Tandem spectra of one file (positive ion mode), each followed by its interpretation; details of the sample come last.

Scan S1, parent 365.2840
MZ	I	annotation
95.0857	190	C7H11+
143.0855	366	C11H11+
145.1012	274	C11H13+
169.1010	360	C13H13+
183.1162	223	C14H15+
225.1632	326	C17H21+
251.1795	230	C19H23+
283.2059	633	C20H27O+
347.2728	240	C26H35+
365.2840	999	C26H37O+ precursor
ID: The ion is C26H37O+. RT = 271 s

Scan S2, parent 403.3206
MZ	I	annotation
95.0856	202	C7H11+
129.0909	200	C7H13O2+
145.1011	214	C11H13+
159.1167	152	C12H15+
213.1635	162	C16H21+
227.1790	167	C17H23+
253.1949	261
349.2894	160	C26H37+
385.3101	999	C26H41O2+
403.3215	225	C26H43O3+ precursor
ID: The ion is C26H43O3+. RT = 291 s

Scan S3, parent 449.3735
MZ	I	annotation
58.0656	52	C3H8N+
112.0754	129	C6H10NO+
321.2563	48
396.3265	561	C27H42NO+
413.3527	210	C27H45N2O+
414.2846	54
414.3367	632	C27H44NO2+
431.3643	488	C27H47N2O2+
432.3488	157
449.3735	999	C27H49N2O3+ precursor
ID: C27H49N2O3+; most likely C27H48N2O3 as [M+H]+. No structure assigned. Likely class: Steroids and steroid derivatives. RT = 273 s.
Ranked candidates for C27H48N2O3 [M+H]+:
- CC(CCC(=O)NCCCN)C1CCC2C3CCC4CC(O)CCC4(C)C3CC(O)C12C (in silico): 10%
- CC(CCC(=O)NCCCN)C1CCC2C3C(O)CC4CCCCC4(C)C3CC(O)C12C (in silico): 9%
- something else: 81%

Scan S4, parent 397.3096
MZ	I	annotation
81.0699	547	C6H9+
95.0855	999	C7H11+
109.1010	608	C8H13+
145.1006	782	C11H13+
173.1330	575	C13H17+
199.1489	510	C15H19+
213.1633	482	C16H21+
253.1939	523
271.2055	492	C19H27O+
379.2984	675	C27H39O+
ID: The ion is C27H41O2+. RT = 279 s.
Ranked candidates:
- CC(CCCC(C)C1CCC2=C3CCC4CC(=O)CCC4(C)C3CCC21C)C(=O)O as [M+H-H2O]+: 11%
- C=C1CCC(O)CC1=CC=C1CCCC2(C)C1CCC2C(C)C=CC=C(C)CO as [M+H]+: 5%
- 3beta,7alpha-Dihydroxy-5-cholestenoate, CC(CCCC(C)C1CCC2C3C(O)C=C4CC(O)CCC4(C)C3CCC12C)C(=O)O as [M+H-2H2O]+: 5%
- something else: 79%

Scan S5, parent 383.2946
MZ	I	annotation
95.0855	402	C7H11+
133.1011	216	C10H13+
135.1173	169	C10H15+
145.1010	198	C11H13+
187.1478	240	C14H19+
239.1800	272	C18H23+
251.1792	281	C19H23+
347.2732	519	C26H35+
365.2834	708	C26H37O+
383.2946	999	C26H39O2+ precursor
ID: The ion is C26H39O2+. Likely class: Steroids and steroid derivatives. RT = 270 s

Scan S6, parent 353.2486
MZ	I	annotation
143.0858	236	C11H11+
157.1009	198	C12H13+
235.1481	540	C18H19+
245.1532	159	C16H21O2+
253.1586	416	C18H21O+
271.1693	568	C18H23O2+
297.1855	246	C20H25O2+
317.2273	254	C24H29+
335.2369	409	C24H31O+
353.2492	999	C24H33O2+ precursor
ID: The ion is C24H33O2+. Likely class: Steroids and steroid derivatives. RT = 277 s

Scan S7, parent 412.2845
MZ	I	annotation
76.0396	522	C2H6NO2+
158.0811	395	C7H12NO3+
159.1171	210	C12H15+
209.1324	413	C16H17+
213.1638	249	C16H21+
225.1636	199	C17H21+
227.1439	292	C16H19O+
319.2416	609	C24H31+
337.2525	999	C24H33O+
412.2853	754	C26H38NO3+ precursor
ID: The ion is C26H38NO3+. RT = 272 s

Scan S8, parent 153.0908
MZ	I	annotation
55.0547	213	C4H7+
79.0545	730	C6H7+
81.0703	234	C6H9+
93.0700	398	C7H9+
107.0855	999	C8H11+
111.0804	553	C7H11O+
111.9683	322
125.0960	841	C8H13O+
135.0802	571	C9H11O+
153.0910	925	C9H13O2+ precursor
ID: The ion is C9H13O2+. RT = 275 s

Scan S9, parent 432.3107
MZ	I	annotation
76.0395	336	C2H6NO2+
107.0855	134	C8H11+
136.0618	139
147.1166	135	C11H15+
158.0810	181	C7H12NO3+
201.1633	235	C15H21+
215.1796	201	C16H23+
321.2581	302	C24H33+
339.2690	418	C24H35O+
414.3006	999	C26H40NO3+
ID: C26H43NO5, seen as [M+H-H2O]+. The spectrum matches Glycoursodeoxycholic acid, CC(CCC(=O)NCC(=O)O)C1CCC2C3C(O)CC4CC(O)CCC4(C)C3CCC12C (MSI level 2). RT = 287 s

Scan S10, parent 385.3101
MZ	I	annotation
95.0855	246	C7H11+
129.0910	199	C7H13O2+
135.1168	189	C10H15+
145.1011	202	C11H13+
147.1168	187	C11H15+
159.1168	185	C12H15+
161.1322	210	C12H17+
253.1949	186	C19H25+
349.2885	191	C26H37+
385.3098	999	C26H41O2+ precursor
ID: The ion is C26H41O2+. RT = 290 s

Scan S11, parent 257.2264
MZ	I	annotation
83.0857	69	C6H11+
95.0854	172	C7H11+
109.1012	97	C8H13+
121.1012	78	C9H13+
135.1169	101	C10H15+
147.1167	204	C11H15+
149.1326	97	C11H17+
161.1326	250	C12H17+
175.1480	225	C13H19+
257.2264	999	C19H29+ precursor
ID: The ion is C19H29+. RT = 288 s.
Ranked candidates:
- Androstane-3,17-diol, CC12CCC3C(CCC4CC(O)CCC43C)C1CCC2O as [M+H-2H2O]+: 12%
- CC12CCCC1C1CC=C3CC(O)CCC3(C)C1CC2 as [M+H-H2O]+: 9%
- CC12CCCC=C1CCC1C2CCC2(C)C(O)CCC12 as [M+H-H2O]+: 9%
- something else: 70%

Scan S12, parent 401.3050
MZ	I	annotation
95.0854	392	C7H11+
145.1013	282	C11H13+
159.1172	287	C12H15+
187.1478	244	C14H19+
239.1802	224	C18H23+
251.1790	301
347.2742	504	C26H35+
365.2838	843	C26H37O+
383.2942	999	C26H39O2+
401.3075	872	C26H41O3+ precursor
ID: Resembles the [M+H-2H2O]+ spectrum of 5beta-Bufol (CC(CCCC(C)(O)CO)C1CCC2C3C(O)CC4CC(O)CCC4(C)C3CC(O)C12C, m/z 417.3363); the precursor differs by -CH4. Ion formula C26H41O3+. The formula is firmer than the structure. RT = 270 s

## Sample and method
Source given for the study: environmental samples
Instrument: Q Exactive
Preparation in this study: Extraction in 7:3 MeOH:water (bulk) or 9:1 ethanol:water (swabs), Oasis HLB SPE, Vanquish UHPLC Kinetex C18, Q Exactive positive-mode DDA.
Sample: method: C18 reversed-phase, positive mode, Q Exactive DDA
Title: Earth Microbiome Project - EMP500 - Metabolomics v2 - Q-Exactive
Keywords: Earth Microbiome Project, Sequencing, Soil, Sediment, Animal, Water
